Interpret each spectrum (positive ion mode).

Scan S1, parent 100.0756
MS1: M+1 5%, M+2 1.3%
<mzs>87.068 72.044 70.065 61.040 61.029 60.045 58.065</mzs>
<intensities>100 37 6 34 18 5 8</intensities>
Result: The ion is C5H10NO+. Observed at 27.9 min. Energy setting: 53.
Annotated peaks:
  72.044 = C3H6NO+ loss of C2H4
  70.065 = C4H8N+ loss of CH2O
  60.045 = C2H6NO+ loss of C3H4
  58.065 = C3H8N+ loss of C2H2O

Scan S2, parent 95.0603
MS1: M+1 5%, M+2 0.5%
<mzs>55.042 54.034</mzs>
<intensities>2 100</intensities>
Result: The ion is C5H7N2+. Observed at 27.9 min. Energy setting: 53.
Annotated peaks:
  54.034 = C3H4N+ loss of C2H3N

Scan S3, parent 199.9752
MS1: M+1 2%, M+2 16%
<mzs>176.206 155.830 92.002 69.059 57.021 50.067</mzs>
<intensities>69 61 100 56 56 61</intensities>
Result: Unknown. Observed at 28.1 min. Energy setting: 53.

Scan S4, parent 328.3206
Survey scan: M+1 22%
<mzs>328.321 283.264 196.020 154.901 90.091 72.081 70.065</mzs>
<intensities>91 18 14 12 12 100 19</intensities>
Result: C20H42NO2+; most likely C20H41NO2 as [M+H]+. No structure assigned. Likely class: Fatty Acyls. Observed at 28.1 min. Energy setting: 53.
Annotated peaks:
  328.321 = precursor
  283.264 = C18H35O2+ loss of C2H7N
  90.091 = C4H12NO+
  72.081 = C4H10N+
  70.065 = C4H8N+
Ranked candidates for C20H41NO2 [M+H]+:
  16% 2-(dimethylamino)ethyl hexadecanoate, CCCCCCCCCCCCCCCC(=O)OCCN(C)C
  9% 1-(dimethylamino)ethyl hexadecanoate, CCCCCCCCCCCCCCCC(=O)OC(C)N(C)C
  75% none of these

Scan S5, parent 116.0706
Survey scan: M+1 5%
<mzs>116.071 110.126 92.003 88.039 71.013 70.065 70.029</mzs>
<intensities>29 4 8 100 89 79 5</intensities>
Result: C5H10NO2+; most likely C5H9NO2 as [M+H]+. No structure assigned. Observed at 28.1 min. Energy setting: 53.
Annotated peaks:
  116.071 = precursor
  88.039 = C3H6NO2+ loss of C2H4
  71.013 = C3H3O2+ loss of C2H7N
  70.065 = C4H8N+ loss of CH2O2
  70.029 = C3H4NO+ loss of C2H6O

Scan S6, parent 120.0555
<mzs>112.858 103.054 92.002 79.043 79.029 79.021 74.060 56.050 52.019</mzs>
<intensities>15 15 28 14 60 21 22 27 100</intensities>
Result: The ion is C6H6N3+. Observed at 27.9 min. Energy setting: 53.
Annotated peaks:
  79.029 = C4H3N2+ loss of C2H3N
  52.019 = C3H2N+ loss of C3H4N2

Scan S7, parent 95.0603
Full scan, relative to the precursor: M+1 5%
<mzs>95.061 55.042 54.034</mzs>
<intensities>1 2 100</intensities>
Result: The ion is C5H7N2+. Possibly formed in the source. Observed at 28.3 min. Energy setting: 53.
Annotated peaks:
  95.061 = precursor
  54.034 = C3H4N+ loss of C2H3N

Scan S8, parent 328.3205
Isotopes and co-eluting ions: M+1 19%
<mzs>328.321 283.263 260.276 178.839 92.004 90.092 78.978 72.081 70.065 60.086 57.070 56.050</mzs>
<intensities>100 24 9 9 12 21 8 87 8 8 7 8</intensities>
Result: C20H42NO2+; most likely C20H41NO2 as [M+H]+. No structure assigned. Observed at 27.7 min. Energy setting: 53.
Annotated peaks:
  328.321 = precursor
  283.263 = C18H35O2+ loss of C2H7N
  90.092 = C4H12NO+
  72.081 = C4H10N+
  70.065 = C4H8N+
  57.070 = C4H9+
  56.050 = C3H6N+
Ranked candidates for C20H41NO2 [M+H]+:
  16% 2-(dimethylamino)ethyl hexadecanoate, CCCCCCCCCCCCCCCC(=O)OCCN(C)C
  9% 1-(dimethylamino)ethyl hexadecanoate, CCCCCCCCCCCCCCCC(=O)OC(C)N(C)C
  75% none of these

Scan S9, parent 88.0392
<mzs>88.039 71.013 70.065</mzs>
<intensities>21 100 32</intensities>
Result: The ion is C3H6NO2+. Observed at 27.8 min. Energy setting: 53.
Annotated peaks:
  88.039 = precursor
  71.013 = C3H3O2+ loss of NH3

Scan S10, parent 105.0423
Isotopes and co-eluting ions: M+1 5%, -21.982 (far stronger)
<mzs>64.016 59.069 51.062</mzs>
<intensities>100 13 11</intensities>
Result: The ion is C4H6N2Na+. Another ion of the same compound would help confirm this. Observed at 27.9 min. Energy setting: 53.
Annotated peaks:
  64.016 = C2H3NNa+ loss of C2H3N

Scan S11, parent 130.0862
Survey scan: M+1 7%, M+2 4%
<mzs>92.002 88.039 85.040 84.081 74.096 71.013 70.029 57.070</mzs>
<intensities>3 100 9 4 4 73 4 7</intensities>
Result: C6H12NO2+; most likely C6H11NO2 as [M+H]+. No structure assigned. Observed at 27.8 min. Energy setting: 53.
Annotated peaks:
  88.039 = C3H6NO2+ loss of C3H6
  84.081 = C5H10N+ loss of CH2O2
  74.096 = C4H12N+ loss of C2O2
  71.013 = C3H3O2+ loss of C3H9N
  57.070 = C4H9+ loss of C2H3NO2
Ranked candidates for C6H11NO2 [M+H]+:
  9% CC(C)NC(=O)C=CO (in silico)
  3% 3-propoxyprop-2-enamide, CCCOC=CC(N)=O
  3% 3-hydroxy-N-propylprop-2-enamide, CCCNC(=O)C=CO
  85% none of these

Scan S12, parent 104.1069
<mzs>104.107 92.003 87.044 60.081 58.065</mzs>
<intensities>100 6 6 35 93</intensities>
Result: The ion is C5H14NO+. Observed at 28.2 min. Energy setting: 53.
Annotated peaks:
  104.107 = precursor
  60.081 = C3H10N+ loss of C2H4O
  58.065 = C3H8N+ loss of C2H6O

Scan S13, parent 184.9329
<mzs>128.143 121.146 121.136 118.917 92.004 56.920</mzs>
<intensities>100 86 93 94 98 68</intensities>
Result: No confident match or formula. Observed at 28.2 min. Energy setting: 53.

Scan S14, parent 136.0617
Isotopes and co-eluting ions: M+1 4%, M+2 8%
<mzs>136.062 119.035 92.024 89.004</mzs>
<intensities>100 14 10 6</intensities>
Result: The ion is C5H6N5+. Observed at 27.9 min. Energy setting: 53.
Annotated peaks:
  136.062 = precursor
  119.035 = C5H3N4+ loss of NH3
  92.024 = C4H2N3+ loss of CH4N2

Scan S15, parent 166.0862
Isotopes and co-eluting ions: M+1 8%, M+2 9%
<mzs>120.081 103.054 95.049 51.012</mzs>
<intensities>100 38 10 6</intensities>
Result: [M+H]+ of C9H11NO2: Phenylalanine, NC(Cc1ccccc1)C(=O)O. Likely class: Carboxylic acids and derivatives. Observed at 28.1 min. Energy setting: 53.
Annotated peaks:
  120.081 = C8H10N+ phenylalanine immonium
  103.054 = C8H7+ loss of CH5NO2
  95.049 = C6H7O+ loss of C3H5NO
Ranked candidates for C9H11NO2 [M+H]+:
  94% Phenylalanine, NC(Cc1ccccc1)C(=O)O
  6% none of these

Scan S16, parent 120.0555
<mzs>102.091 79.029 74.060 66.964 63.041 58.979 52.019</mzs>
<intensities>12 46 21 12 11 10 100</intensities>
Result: The ion is C6H6N3+. Observed at 28.3 min. Energy setting: 53.
Annotated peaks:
  79.029 = C4H3N2+ loss of C2H3N
  52.019 = C3H2N+ loss of C3H4N2

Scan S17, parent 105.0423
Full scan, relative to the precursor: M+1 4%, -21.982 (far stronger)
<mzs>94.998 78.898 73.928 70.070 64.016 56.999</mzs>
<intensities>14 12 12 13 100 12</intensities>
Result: The ion is C4H6N2Na+. Another ion of the same compound would help confirm this. Observed at 28.3 min. Energy setting: 53.
Annotated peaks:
  64.016 = C2H3NNa+ loss of C2H3N

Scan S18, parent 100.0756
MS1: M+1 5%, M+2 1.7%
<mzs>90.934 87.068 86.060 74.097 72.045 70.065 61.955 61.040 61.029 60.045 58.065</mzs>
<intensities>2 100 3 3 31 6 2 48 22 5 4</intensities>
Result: The ion is C5H10NO+. Observed at 28.3 min. Energy setting: 53.
Annotated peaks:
  72.045 = C3H6NO+ loss of C2H4
  70.065 = C4H8N+ loss of CH2O
  60.045 = C2H6NO+ loss of C3H4
  58.065 = C3H8N+ loss of C2H2O

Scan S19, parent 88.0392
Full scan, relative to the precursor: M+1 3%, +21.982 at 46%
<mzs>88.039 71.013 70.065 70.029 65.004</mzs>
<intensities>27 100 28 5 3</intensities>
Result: The ion is C3H6NO2+. Observed at 28.2 min. Energy setting: 53.
Annotated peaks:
  88.039 = precursor
  71.013 = C3H3O2+ loss of NH3
  70.029 = C3H4NO+ loss of H2O

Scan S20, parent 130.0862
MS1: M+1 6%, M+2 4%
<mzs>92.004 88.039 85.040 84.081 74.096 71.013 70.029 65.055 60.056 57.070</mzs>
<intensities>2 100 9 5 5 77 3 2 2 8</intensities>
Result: C6H12NO2+; most likely C6H11NO2 as [M+H]+. No structure assigned. Observed at 28.2 min. Energy setting: 53.
Annotated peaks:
  88.039 = C3H6NO2+ loss of C3H6
  84.081 = C5H10N+ loss of CH2O2
  74.096 = C4H12N+ loss of C2O2
  71.013 = C3H3O2+ loss of C3H9N
  57.070 = C4H9+ loss of C2H3NO2
Ranked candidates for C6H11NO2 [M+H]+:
  9% CC(C)NC(=O)C=CO (in silico)
  3% 3-propoxyprop-2-enamide, CCCOC=CC(N)=O
  3% 3-hydroxy-N-propylprop-2-enamide, CCCNC(=O)C=CO
  85% none of these

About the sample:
Acquired on: Thermo Q Exactive Orbitrap
Run type: pooled QC
Sample: material: Duodenum; sample source: Quality Control; treatment group: Quality Control
Study: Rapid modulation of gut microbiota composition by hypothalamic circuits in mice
